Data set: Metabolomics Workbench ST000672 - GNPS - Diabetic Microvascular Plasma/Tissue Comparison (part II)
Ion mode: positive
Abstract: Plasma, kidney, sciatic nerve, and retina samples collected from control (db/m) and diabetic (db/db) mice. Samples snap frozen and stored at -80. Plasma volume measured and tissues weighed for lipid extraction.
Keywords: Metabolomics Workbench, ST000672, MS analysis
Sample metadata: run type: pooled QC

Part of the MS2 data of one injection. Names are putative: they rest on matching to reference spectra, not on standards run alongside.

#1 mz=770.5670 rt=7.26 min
184.073 (19, C5H15NO4P+), 341.304 (4), 629.547 (100, C41H73O4+)
ID: Composition C43H81NO8P+; not identified further. Class: Glycerophospholipids.

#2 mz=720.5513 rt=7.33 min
184.074 (13, C5H15NO4P+), 579.532 (100, C37H71O4+)
ID: Composition C39H79NO8P+; not identified further. Class: Glycerophospholipids.

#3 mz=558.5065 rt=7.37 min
285.244 (21, C17H33O3+), 313.274 (23, C19H37O3+), 523.472 (100, C33H63O4+ (H2O + NH3 lost)), 541.481 (3), 558.505 (12, C33H68NO5+ (precursor))
ID: [M+NH4]+ of DG 14:0_16:0, C33H64O5 (rule-based lipid annotation).

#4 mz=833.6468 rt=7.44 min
184.073 (3), 185.077 (1), 605.549 (1), 650.582 (14), 746.588 (2, C45H81NO5P+ (C2H10NNaO lost)), 774.574 (21, C44H82NNaO6P+ (C3H9N lost)), 830.988 (1), 833.647 (100, C47H91N2NaO6P+ (precursor))
ID: [M+Na]+ of SM 42:3;O2, C47H91N2O6P.

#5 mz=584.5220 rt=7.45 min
285.243 (6, C17H33O3+), 311.258 (29, C19H35O3+), 313.273 (52, C19H37O3+), 339.289 (6, C21H39O3+), 549.486 (100, C35H65O4+ (H2O + NH3 lost)), 567.499 (5, C35H67O5+ (NH3 lost)), 584.524 (27, C35H70NO5+ (precursor))
ID: Head-group and chain ions give diacylglycerol: DG 16:0_16:1, C35H66O5, [M+NH4]+.

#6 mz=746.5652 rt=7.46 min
184.073 (25, C5H15NO4P+), 605.548 (100, C39H73O4+)
ID: Composition C41H81NO8P+; not identified further. Class: Glycerophospholipids.

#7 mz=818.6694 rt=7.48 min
184.073 (3), 264.268 (2), 282.279 (6, C18H36NO+), 300.288 (2), 620.596 (9, C40H78NO3+), 638.605 (51, C40H80NO4+), 656.616 (100, C40H82NO5+), 818.666 (44, C46H92NO10+ (precursor))
ID: C46H92NO10+; most likely C46H91NO10 as [M+H]+. No structure assigned. Class: Sphingolipids.

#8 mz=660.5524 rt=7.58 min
171.117 (2), 185.132 (2), 201.163 (2), 203.179 (5, C15H23+), 269.226 (8, C20H29+), 287.237 (14, C20H31O+), 295.243 (2), 313.273 (37, C19H37O3+), 339.289 (78, C21H39O3+), 361.274 (16, C23H37O3+), 387.288 (22, C25H39O3+), 625.515 (33, C41H69O4+ (H2O + NH3 lost)), 643.527 (60, C41H71O5+ (NH3 lost)), 660.553 (100, C41H74NO5+ (precursor))
ID: Fragments are those of a diacylglycerol. Mass fits DG 38:5, C41H70O5, as [M+NH4]+. Only the total of carbons and double bonds is known.

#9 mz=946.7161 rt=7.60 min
264.272 (15), 574.587 (4), 586.592 (12, C40H76NO+), 604.602 (62, C40H78NO2+), 622.610 (9, C40H80NO3+), 622.631 (3), 766.625 (2), 766.663 (9), 784.659 (3), 888.614 (2), 888.660 (3), 928.702 (82), 946.711 (100, C52H100NO13+ (precursor))
ID: [M+H]+ of C52H99NO13. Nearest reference: Hex2Cer 40:1;O2; the fit is partial. Only the total of carbons and double bonds is known.

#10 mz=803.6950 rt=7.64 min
184.074 (100, C5H15NO4P+), 413.266 (8), 605.603 (5, C44H77+), 622.612 (5, C40H80NO3+), 623.615 (30, C44H79O+), 640.622 (11), 641.623 (66), 785.652 (16), 801.093 (4)
ID: SM 41:0;O2, C46H95N2O6P, [M+H]+; sphingomyelin by its class-specific fragments. Only the total of carbons and double bonds is known.

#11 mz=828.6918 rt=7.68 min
184.073 (18, C9H12O4+•), 197.080 (7, C10H13O4+), 630.611 (10, C46H78+•), 645.484 (43), 645.601 (8, C39H81O6+), 647.608 (5), 648.626 (53, C42H82NO3+), 666.636 (100, C42H84NO4+), 768.518 (60), 769.476 (58), 769.582 (22), 770.601 (15), 793.601 (15), 810.664 (35)
ID: [M+H]+ of HexCer 42:1;O3, C48H93NO9.

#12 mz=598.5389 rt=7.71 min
251.237 (2), 299.258 (19, C18H35O3+), 311.257 (3), 313.273 (24, C19H37O3+), 325.273 (19, C20H37O3+), 327.287 (5), 339.289 (15, C21H39O3+), 563.501 (100, C36H67O4+ (H2O + NH3 lost)), 563.554 (2), 581.503 (5), 598.537 (28, C36H72NO5+ (precursor))
ID: Level 3: DG 33:1 | C36H68O5 | [M+NH4]+.

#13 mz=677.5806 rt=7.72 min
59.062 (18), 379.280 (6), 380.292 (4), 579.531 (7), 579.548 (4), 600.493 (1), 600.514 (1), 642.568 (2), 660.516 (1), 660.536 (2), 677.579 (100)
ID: No annotation.

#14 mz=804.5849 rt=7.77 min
184.072 (47, C5H15NO4P+), 185.075 (8), 186.076 (3), 322.346 (4, C22H44N+), 335.333 (4), 385.273 (100), 420.320 (60), 508.283 (7, C27H43NO6P+), 663.568 (27), 745.476 (3), 746.605 (19), 786.581 (5, C47H81NO6P+ (H2O lost))
ID: Composition C47H83NO7P+; not identified further.

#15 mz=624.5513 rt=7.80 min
149.139 (3), 245.230 (4), 251.239 (2), 299.259 (4), 311.258 (2), 325.272 (20, C20H37O3+), 327.290 (25, C20H39O3+), 337.275 (17, C21H37O3+), 339.288 (19, C21H39O3+), 351.298 (6), 353.302 (3), 589.519 (100, C38H69O4+ (H2O + NH3 lost)), 607.529 (4), 624.551 (40, C38H74NO5+ (precursor))
ID: DG 35:2, C38H70O5, [M+NH4]+; diacylglycerol by its class-specific fragments. Only the total of carbons and double bonds is known.

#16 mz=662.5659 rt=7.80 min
262.256 (2), 289.252 (8, C20H33O+), 337.274 (10, C21H37O3+), 339.289 (49, C21H39O3+), 341.309 (3), 363.289 (37, C23H39O3+), 365.308 (8), 367.316 (3), 553.481 (2), 627.532 (74, C41H71O4+ (H2O + NH3 lost)), 644.596 (8), 644.615 (3), 645.543 (55, C41H73O5+ (NH3 lost)), 662.568 (100, C41H76NO5+ (precursor))
ID: [M+NH4]+ of DG 18:1_20:3, C41H72O5 (rule-based lipid annotation). Chain lengths come from the fragments; sn-positions and double-bond positions are open.

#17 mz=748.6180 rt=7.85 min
125.000 (1), 184.073 (24, C5H15NO4P+), 198.088 (1), 607.562 (11), 746.228 (1), 748.615 (100, C42H87NO7P+ (precursor))
ID: ether phosphatidylcholine; PC O-34:0; C42H86NO7P; [M+H]+. Sum composition; the individual chains are not resolved.

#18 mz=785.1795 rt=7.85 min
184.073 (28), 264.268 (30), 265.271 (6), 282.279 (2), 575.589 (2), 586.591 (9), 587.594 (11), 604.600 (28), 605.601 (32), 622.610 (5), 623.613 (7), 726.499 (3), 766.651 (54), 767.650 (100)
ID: Unassigned.

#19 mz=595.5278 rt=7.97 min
81.072 (3), 236.233 (2), 239.239 (7), 257.245 (3), 264.269 (18), 265.268 (22), 313.273 (39, C19H37O3+), 337.267 (2), 338.280 (6), 339.291 (38, C21H39O3+), 559.555 (6), 577.516 (100, C37H69O4+ (H2O lost)), 577.568 (95), 595.529 (38, C37H71O5+ (precursor))
ID: C37H71O5+; most likely C37H70O5 as [M+H]+. No structure assigned. Class: Glycerolipids.

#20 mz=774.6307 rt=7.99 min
184.073 (15, C5H15NO4P+), 198.089 (2, C6H17NO4P+), 385.268 (1), 633.578 (21, C41H77O4+), 772.139 (1), 774.627 (100)
ID: [M+H]+ of PC O-36:1, C44H88NO7P (rule-based lipid annotation).
